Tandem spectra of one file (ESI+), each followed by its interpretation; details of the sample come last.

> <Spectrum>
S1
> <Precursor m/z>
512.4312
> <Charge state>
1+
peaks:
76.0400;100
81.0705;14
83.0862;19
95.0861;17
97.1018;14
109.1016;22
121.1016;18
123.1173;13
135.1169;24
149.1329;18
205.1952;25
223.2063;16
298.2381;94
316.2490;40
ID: Composition C30H58NO5+; not identified further. Class: Carboxylic acids and derivatives. Elutes at 12.7 min.

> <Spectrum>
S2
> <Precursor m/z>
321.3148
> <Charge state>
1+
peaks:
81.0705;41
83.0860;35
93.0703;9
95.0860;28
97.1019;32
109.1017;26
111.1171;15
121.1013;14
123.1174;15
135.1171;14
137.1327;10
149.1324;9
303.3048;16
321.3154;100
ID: Composition C22H41O+; not identified further. Class: Fatty Acyls. Possibly formed in the source. Elutes at 12.5 min.

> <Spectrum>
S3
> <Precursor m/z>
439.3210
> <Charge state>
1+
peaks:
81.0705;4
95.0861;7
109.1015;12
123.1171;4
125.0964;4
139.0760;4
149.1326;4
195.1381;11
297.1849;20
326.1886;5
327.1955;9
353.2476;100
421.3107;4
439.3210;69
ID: Composition C29H43O3+; not identified further. Elutes at 11.1 min.

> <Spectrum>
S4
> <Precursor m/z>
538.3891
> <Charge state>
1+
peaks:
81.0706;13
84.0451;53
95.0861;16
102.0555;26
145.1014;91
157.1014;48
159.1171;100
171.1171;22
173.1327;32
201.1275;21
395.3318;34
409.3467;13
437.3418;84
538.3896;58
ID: Peaks explained: 437.3418 C30H45O2+, 159.1171 C12H15+, 84.0451 C4H6NO+. Best ion formula, uncertain: C34H52NO4+. Elutes at 11.5 min.

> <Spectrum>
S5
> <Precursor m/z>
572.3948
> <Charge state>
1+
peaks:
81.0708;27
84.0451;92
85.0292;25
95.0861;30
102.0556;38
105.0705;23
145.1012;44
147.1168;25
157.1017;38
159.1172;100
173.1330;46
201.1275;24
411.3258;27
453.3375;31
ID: Composition C34H54NO6+; not identified further. Elutes at 11.6 min.

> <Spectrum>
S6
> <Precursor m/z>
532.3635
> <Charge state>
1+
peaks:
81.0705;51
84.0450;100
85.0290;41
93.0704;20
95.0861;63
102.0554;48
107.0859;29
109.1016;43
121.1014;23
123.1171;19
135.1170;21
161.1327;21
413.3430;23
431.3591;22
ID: Best ion formula, uncertain: C31H50NO6+. Elutes at 11.3 min.

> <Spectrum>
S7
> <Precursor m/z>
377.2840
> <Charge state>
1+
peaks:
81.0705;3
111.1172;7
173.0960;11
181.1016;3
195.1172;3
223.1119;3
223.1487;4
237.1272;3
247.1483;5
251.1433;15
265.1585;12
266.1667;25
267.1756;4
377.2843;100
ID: Composition C27H37O+; not identified further. Class: Steroids and steroid derivatives. Elutes at 12.4 min.

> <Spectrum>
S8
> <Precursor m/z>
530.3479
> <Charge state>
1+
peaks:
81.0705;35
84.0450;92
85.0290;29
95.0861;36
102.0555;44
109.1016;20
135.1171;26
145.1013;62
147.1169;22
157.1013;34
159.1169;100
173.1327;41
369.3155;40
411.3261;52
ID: Assigned ions: 159.1169 C12H15+, 84.0450 C4H6NO+. Composition C31H48NO6+; not identified further. Elutes at 11.3 min.

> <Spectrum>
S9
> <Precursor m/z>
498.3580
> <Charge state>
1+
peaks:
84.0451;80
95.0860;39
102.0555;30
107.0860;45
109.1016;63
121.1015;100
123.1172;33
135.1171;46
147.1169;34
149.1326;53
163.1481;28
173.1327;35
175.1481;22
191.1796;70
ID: Fragments: 191.1796 C14H23+, 121.1015 C9H13+, 84.0451 C4H6NO+. Composition C31H48NO4+; not identified further. Elutes at 11.7 min.

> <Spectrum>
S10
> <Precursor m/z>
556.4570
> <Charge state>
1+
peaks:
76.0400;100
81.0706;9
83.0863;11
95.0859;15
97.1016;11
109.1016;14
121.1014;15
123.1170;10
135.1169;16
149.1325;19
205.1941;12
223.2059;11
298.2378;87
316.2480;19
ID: C32H62NO6+; most likely C32H61NO6 as [M+H]+. No structure assigned. Class: Carboxylic acids and derivatives. Elutes at 12.5 min.
Possible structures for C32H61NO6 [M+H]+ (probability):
- 0.14 CC(C)CCCCCCCCCC(O)CC(=O)OC(CCCCCCCCCC(C)C)CC(=O)NCC(=O)O (in silico)
- 0.86 other

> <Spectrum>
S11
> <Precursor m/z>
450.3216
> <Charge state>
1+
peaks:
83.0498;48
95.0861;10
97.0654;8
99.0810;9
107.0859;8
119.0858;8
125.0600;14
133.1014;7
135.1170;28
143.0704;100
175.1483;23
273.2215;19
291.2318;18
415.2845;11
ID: Fragment formulas: 175.1483 C13H19+, 143.0704 C7H11O3+, 135.1170 C10H15+, 83.0498 C5H7O+. Composition C26H44NO5+; not identified further. Elutes at 11.0 min.

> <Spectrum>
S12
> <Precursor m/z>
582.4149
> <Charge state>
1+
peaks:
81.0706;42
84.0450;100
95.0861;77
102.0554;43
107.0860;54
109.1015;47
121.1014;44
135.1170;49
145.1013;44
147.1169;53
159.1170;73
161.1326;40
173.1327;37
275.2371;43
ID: Assigned ions: 159.1170 C12H15+, 107.0860 C8H11+, 95.0861 C7H11+, 84.0450 C4H6NO+. Composition C36H56NO5+; not identified further. Elutes at 11.7 min.

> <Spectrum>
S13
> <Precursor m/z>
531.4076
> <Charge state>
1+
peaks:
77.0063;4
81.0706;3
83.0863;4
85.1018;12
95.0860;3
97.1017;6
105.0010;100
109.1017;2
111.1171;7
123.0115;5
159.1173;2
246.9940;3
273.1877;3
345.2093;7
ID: Main product ions: 105.0010 C3H5O2S+, 85.1018 C6H13+. C30H59O5S+; most likely C30H58O5S as [M+H]+. No structure assigned. Class: Carboxylic acids and derivatives. Elutes at 11.1 min.
Possible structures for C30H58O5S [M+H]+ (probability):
- 0.30 Didodecyl 3,3'-sulphinylbispropionate, CCCCCCCCCCCCOC(=O)CC[S+]([O-])CCC(=O)OCCCCCCCCCCCC
- 0.04 CCCCCCCCCCCCOC(=O)CCSCCC(=O)OCCCCCCC(O)CCCCC
- 0.03 CCCCCCCCCCCCOC(=O)CCSCC(O)C(=O)OCCCCCCCCCCCC
- 0.03 CCCCCCCCCCCCOC(=O)CCSCCC(=O)OCCCCCCCCCCCCO (in silico)
- 0.60 other

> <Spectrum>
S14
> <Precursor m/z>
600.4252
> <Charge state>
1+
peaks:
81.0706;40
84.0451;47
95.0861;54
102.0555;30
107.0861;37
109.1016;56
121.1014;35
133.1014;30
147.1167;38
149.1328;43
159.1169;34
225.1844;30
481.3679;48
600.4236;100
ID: Fragments: 149.1328 C11H17+, 147.1167 C11H15+, 109.1016 C8H13+, 107.0861 C8H11+, 95.0861 C7H11+, 81.0706 C6H9+. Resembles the [M+H]+ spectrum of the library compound (C=C(C)C1CCC2(C(=O)OCC(N)(CO)CO)CCC3(C)C(CCC4C5(C)CCC(OC(C)=O)C(C)(C)C5CCC43C)C12, m/z 602.4415); the precursor differs by -H2. (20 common, 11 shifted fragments) That gives C36H57NO6 ([M+H]+). The formula is firmer than the structure. Elutes at 11.4 min.

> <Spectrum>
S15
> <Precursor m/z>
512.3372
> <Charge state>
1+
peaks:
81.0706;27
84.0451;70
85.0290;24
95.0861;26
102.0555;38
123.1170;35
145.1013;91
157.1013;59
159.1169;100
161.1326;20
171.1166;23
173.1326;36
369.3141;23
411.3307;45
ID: Fragments: 159.1169 C12H15+, 157.1013 C12H13+, 102.0555 C4H8NO2+, 84.0451 C4H6NO+. Composition C31H46NO5+; not identified further. Elutes at 11.2 min.

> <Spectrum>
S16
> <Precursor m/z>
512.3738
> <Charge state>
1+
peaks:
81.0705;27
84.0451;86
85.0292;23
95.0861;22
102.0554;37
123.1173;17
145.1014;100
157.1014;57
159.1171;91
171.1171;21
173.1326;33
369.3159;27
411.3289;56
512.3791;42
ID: Composition C32H50NO4+; not identified further. Elutes at 11.2 min.

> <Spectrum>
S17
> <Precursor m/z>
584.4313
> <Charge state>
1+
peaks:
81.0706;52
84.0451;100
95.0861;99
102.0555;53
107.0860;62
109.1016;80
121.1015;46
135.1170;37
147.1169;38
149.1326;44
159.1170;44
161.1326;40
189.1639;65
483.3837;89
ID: Assigned ions: 95.0861 C7H11+, 84.0451 C4H6NO+. Composition C36H58NO5+; not identified further. Class: Prenol lipids. Elutes at 11.8 min.

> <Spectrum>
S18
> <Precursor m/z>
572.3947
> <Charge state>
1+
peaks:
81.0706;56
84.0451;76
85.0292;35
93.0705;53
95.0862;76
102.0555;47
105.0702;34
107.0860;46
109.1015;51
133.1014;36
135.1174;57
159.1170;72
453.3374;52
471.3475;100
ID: Fragments: 471.3475 C30H47O4+, 95.0862 C7H11+. Composition C34H54NO6+; not identified further. Elutes at 11.2 min.

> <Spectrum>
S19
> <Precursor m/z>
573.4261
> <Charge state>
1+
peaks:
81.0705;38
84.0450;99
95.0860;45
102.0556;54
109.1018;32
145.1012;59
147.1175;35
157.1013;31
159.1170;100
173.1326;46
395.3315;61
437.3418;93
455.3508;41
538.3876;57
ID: Best ion formula, uncertain: C34H57N2O5+. Elutes at 11.5 min.

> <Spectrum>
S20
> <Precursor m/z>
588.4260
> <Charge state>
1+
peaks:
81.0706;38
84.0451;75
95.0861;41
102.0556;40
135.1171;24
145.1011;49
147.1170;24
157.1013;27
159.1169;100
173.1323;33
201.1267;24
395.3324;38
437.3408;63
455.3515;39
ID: Main product ions: 159.1169 C12H15+, 84.0451 C4H6NO+. Composition C35H58NO6+; not identified further. Elutes at 11.3 min.

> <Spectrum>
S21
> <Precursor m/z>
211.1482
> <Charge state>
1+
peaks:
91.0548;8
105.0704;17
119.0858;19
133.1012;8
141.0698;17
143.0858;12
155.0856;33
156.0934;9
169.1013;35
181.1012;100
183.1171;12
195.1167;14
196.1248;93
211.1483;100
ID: Main product ions: 181.1012 C14H13+, 169.1013 C13H13+, 155.0856 C12H11+, 119.0858 C9H11+. Composition C16H19+; not identified further. Elutes at 11.0 min.

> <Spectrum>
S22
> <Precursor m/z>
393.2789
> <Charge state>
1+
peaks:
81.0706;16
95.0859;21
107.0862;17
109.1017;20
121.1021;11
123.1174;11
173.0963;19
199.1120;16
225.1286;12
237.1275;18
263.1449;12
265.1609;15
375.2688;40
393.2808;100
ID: Peaks explained: 375.2688 C27H35O+, 109.1017 C8H13+, 95.0859 C7H11+. Composition C27H37O2+; not identified further. Elutes at 11.0 min.

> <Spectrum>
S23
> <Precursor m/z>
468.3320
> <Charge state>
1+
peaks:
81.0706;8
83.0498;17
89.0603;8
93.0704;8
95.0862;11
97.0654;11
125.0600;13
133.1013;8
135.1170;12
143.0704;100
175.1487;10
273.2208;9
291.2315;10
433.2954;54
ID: C26H46NO6+; most likely C26H42O6 as [M+NH4]+. No structure assigned. Elutes at 10.9 min.

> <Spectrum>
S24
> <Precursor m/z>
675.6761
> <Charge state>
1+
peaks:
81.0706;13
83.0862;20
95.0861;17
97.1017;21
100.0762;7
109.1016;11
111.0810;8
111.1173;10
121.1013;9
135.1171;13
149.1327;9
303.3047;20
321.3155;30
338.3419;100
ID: Composition C44H87N2O2+; not identified further. Class: Fatty Acyls. Elutes at 12.5 min.

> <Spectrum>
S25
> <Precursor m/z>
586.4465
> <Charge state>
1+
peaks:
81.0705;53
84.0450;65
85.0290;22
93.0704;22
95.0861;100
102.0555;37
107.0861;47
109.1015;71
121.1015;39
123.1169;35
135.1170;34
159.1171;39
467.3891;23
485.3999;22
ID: Composition C36H60NO5+; not identified further. Elutes at 11.5 min.

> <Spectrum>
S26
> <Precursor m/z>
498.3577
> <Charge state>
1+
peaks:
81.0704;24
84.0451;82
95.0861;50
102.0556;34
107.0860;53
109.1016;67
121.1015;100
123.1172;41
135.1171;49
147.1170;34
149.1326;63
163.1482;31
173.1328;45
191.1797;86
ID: Main product ions: 191.1797 C14H23+, 121.1015 C9H13+, 84.0451 C4H6NO+. Composition C31H48NO4+; not identified further. Elutes at 11.4 min.

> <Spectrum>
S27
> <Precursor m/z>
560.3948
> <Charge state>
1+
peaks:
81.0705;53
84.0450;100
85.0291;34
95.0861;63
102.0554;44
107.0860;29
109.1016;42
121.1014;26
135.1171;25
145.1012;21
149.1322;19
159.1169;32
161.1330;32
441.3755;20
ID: Composition C33H54NO6+; not identified further. Elutes at 11.3 min.

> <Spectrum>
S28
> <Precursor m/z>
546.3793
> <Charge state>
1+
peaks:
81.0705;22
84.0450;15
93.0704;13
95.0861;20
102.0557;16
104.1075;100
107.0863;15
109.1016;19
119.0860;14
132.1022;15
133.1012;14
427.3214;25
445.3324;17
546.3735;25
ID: Best ion formula, uncertain: C32H52NO6+. Elutes at 10.9 min.

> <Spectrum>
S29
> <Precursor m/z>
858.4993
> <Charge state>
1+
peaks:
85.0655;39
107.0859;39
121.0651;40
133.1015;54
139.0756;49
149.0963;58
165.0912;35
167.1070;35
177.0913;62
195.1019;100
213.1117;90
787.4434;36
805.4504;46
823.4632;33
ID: Assigned ions: 195.1019 C11H15O3+, 177.0913 C11H13O2+, 149.0963 C10H13O+. C47H72NO13+; most likely C47H68O13 as [M+NH4]+. No structure assigned. Elutes at 11.1 min.

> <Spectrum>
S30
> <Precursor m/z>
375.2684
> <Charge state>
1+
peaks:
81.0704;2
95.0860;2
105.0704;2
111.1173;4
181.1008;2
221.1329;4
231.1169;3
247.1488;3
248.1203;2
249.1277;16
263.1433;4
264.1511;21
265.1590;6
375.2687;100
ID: Best ion formula, uncertain: C27H35O+. Elutes at 12.1 min.

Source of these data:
Source given for the study: environmental samples
Mass spectrometer: Q Exactive
Preparation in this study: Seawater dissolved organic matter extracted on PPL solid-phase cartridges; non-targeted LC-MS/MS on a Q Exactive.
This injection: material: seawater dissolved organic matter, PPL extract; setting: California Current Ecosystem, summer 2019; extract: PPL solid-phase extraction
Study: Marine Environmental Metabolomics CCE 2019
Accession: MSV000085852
